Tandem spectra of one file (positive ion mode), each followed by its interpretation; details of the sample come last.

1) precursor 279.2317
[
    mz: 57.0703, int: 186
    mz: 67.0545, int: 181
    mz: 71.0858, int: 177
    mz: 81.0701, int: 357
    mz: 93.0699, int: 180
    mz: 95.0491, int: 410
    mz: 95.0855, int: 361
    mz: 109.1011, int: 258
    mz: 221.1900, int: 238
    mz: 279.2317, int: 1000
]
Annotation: The ion is C18H31O2+. tR 2.5 min.

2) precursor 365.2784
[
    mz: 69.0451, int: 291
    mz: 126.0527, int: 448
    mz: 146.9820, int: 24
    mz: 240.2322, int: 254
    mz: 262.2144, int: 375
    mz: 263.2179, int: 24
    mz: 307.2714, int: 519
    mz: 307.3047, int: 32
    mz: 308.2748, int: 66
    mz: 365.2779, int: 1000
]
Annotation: Lauramidopropyl betaine, CCCCCCCCCCCC(=O)NCCC[N+](C)(C)CC(=O)[O-] or a close isomer (C19H38N2O3, [M+Na]+). Class: Carboxylic acids and derivatives. tR 2.3 min.
Ranked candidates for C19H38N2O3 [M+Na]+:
  Lauramidopropyl betaine, CCCCCCCCCCCC(=O)NCCC[N+](C)(C)CC(=O)[O-] 0.46
  not listed 0.54

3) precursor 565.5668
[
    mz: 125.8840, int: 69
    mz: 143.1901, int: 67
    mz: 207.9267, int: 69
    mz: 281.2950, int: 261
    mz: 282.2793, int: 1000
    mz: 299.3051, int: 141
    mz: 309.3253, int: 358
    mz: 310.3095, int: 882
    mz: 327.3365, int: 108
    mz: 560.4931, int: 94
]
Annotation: Ion C36H73N2O2+, likely [M+H]+ of C36H72N2O2; structure open. tR 3.7 min.
Ranked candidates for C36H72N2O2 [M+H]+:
  N-[2-(hexadecanoylamino)ethyl]octadecanamide, CCCCCCCCCCCCCCCCCC(=O)NCCNC(=O)CCCCCCCCCCCCCCC 0.55
  not listed 0.45

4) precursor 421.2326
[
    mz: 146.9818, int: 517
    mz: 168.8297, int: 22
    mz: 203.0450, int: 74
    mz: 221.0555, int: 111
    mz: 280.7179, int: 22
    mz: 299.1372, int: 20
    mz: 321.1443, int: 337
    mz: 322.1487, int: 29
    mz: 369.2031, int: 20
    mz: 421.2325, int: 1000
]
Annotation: Ion C18H39NaO7P+, likely [M+Na]+ of C18H39O7P; structure open. Class: Organic phosphoric acids and derivatives. tR 2.6 min.

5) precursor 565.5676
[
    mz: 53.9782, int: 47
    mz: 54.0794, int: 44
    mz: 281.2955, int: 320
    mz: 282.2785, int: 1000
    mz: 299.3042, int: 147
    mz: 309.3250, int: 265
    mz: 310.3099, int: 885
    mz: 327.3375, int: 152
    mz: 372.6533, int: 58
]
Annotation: Ion C36H73N2O2+, likely [M+H]+ of C36H72N2O2; structure open. Class: Fatty Acyls. tR 3.2 min.
Ranked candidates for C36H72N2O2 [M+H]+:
  N-[2-(hexadecanoylamino)ethyl]octadecanamide, CCCCCCCCCCCCCCCCCC(=O)NCCNC(=O)CCCCCCCCCCCCCCC 0.56
  not listed 0.44

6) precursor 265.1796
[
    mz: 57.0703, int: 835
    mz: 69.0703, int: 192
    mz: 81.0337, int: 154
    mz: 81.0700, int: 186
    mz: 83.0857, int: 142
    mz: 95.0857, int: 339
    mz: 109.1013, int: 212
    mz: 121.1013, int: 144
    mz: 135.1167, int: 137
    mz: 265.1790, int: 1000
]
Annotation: The ion is C16H25O3+. tR 2.4 min.

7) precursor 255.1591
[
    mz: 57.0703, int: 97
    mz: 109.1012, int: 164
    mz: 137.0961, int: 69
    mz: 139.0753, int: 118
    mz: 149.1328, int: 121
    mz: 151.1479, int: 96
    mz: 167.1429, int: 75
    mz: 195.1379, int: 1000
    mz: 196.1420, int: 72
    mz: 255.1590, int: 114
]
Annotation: The ion is C14H23O4+. tR 2.3 min.

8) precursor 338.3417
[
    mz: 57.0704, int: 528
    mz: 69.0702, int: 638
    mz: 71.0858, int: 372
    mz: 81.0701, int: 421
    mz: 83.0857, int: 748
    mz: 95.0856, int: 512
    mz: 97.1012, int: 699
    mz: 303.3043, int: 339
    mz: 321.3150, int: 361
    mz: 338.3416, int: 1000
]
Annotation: Lipid FA 22:1 amide (C22H43NO, [M+H]+), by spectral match. Double-bond position and branching are not determined. Compound class: fatty acid amide. tR 3.1 min.

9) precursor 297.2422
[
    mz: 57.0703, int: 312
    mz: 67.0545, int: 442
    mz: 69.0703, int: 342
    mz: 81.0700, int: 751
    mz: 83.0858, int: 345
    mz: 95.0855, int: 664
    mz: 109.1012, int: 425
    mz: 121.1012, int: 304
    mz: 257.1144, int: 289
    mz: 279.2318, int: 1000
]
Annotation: The ion is C18H33O3+. tR 2.4 min.

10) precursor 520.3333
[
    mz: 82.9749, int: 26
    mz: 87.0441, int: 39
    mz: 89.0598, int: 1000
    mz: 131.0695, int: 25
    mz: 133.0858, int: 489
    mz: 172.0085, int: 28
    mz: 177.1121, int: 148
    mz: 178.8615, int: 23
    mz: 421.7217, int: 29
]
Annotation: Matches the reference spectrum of undecaethylene glycol. Formula C22H46O12, ion [M+NH4]+, structure OCCOCCOCCOCCOCCOCCOCCOCCOCCOCCOCCO. Compound class: Organic oxygen compounds / Organooxygen compounds. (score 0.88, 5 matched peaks). tR 2.0 min.

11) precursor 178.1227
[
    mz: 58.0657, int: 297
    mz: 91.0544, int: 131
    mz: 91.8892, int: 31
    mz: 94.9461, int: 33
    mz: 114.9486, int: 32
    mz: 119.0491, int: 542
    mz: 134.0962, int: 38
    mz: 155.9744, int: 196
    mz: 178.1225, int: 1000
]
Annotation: The ion is C11H16NO+. tR 1.8 min.
Ranked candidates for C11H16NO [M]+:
  (3-formylphenyl)methyl-trimethylazanium, C[N+](C)(C)Cc1cccc(C=O)c1 0.17
  (2-formylphenyl)methyl-trimethylazanium, C[N+](C)(C)Cc1ccccc1C=O 0.17
  trimethyl(phenacyl)azanium, C[N+](C)(C)CC(=O)c1ccccc1 0.16
  (4-formylphenyl)methyl-trimethylazanium, C[N+](C)(C)Cc1ccc(C=O)cc1 0.04
  not listed 0.46

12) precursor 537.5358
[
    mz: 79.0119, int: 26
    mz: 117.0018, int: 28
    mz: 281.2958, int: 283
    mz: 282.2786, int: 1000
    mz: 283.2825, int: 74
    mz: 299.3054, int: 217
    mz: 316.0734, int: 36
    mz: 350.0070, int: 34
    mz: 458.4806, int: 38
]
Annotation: Ion C34H69N2O2+, likely [M+H]+ of C34H68N2O2; structure open. Class: Fatty Acyls. tR 3.5 min.
Ranked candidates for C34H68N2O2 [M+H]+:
  N-[2-(hexadecanoylamino)ethyl]hexadecanamide, CCCCCCCCCCCCCCCC(=O)NCCNC(=O)CCCCCCCCCCCCCCC 0.57
  not listed 0.43

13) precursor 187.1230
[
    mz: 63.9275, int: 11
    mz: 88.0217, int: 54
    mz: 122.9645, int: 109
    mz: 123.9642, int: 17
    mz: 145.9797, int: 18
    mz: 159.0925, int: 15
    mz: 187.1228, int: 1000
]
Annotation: Not annotated. tR 2.8 min.

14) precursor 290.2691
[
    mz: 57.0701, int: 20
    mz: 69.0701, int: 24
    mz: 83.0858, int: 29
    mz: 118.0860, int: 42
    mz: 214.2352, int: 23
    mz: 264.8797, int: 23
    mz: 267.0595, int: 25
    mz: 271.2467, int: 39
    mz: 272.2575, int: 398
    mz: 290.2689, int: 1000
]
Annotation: Ion C16H36NO3+, likely [M+H]+ of C16H35NO3; structure open. tR 2.1 min.

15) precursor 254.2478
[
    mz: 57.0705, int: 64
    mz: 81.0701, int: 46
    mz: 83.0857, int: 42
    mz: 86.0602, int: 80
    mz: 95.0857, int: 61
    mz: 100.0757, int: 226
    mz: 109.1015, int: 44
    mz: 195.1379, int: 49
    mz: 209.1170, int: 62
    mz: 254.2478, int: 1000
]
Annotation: Tentative composition C16H32NO+. tR 2.4 min.

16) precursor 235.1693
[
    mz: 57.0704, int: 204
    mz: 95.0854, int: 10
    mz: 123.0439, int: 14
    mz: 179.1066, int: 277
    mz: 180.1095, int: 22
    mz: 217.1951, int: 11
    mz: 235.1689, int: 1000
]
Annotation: The ion is C15H23O2+. tR 2.5 min.

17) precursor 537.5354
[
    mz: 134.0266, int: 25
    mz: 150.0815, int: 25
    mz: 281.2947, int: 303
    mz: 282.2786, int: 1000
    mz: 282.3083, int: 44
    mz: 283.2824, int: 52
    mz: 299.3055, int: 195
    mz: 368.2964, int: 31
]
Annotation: Ion C34H69N2O2+, likely [M+H]+ of C34H68N2O2; structure open. tR 3.2 min.
Ranked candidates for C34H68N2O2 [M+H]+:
  N-[2-(hexadecanoylamino)ethyl]hexadecanamide, CCCCCCCCCCCCCCCC(=O)NCCNC(=O)CCCCCCCCCCCCCCC 0.57
  not listed 0.43

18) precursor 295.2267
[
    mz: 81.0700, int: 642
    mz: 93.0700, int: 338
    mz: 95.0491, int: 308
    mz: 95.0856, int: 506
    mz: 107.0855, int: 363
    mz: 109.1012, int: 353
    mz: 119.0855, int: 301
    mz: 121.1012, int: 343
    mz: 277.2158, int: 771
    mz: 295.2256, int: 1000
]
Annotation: The ion is C18H31O3+. tR 2.4 min.

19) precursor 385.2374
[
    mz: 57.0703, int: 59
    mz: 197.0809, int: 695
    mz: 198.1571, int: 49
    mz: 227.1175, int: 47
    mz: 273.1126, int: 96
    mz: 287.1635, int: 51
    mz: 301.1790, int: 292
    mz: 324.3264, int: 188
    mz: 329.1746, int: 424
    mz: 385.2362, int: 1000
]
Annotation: The ion is C24H33O4+. tR 2.8 min.

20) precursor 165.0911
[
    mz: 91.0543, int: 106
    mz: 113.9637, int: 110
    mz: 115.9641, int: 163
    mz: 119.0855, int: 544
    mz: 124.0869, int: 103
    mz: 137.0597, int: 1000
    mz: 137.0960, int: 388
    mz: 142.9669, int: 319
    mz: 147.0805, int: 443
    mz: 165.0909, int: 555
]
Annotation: The ion is C10H13O2+. tR 2.5 min.

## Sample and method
Acquired on: Q Exactive
Study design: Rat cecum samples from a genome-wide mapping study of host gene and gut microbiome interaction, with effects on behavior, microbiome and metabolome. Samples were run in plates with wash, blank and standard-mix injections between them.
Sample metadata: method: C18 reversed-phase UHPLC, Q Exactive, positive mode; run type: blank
Project: SEED - Rat Cecum
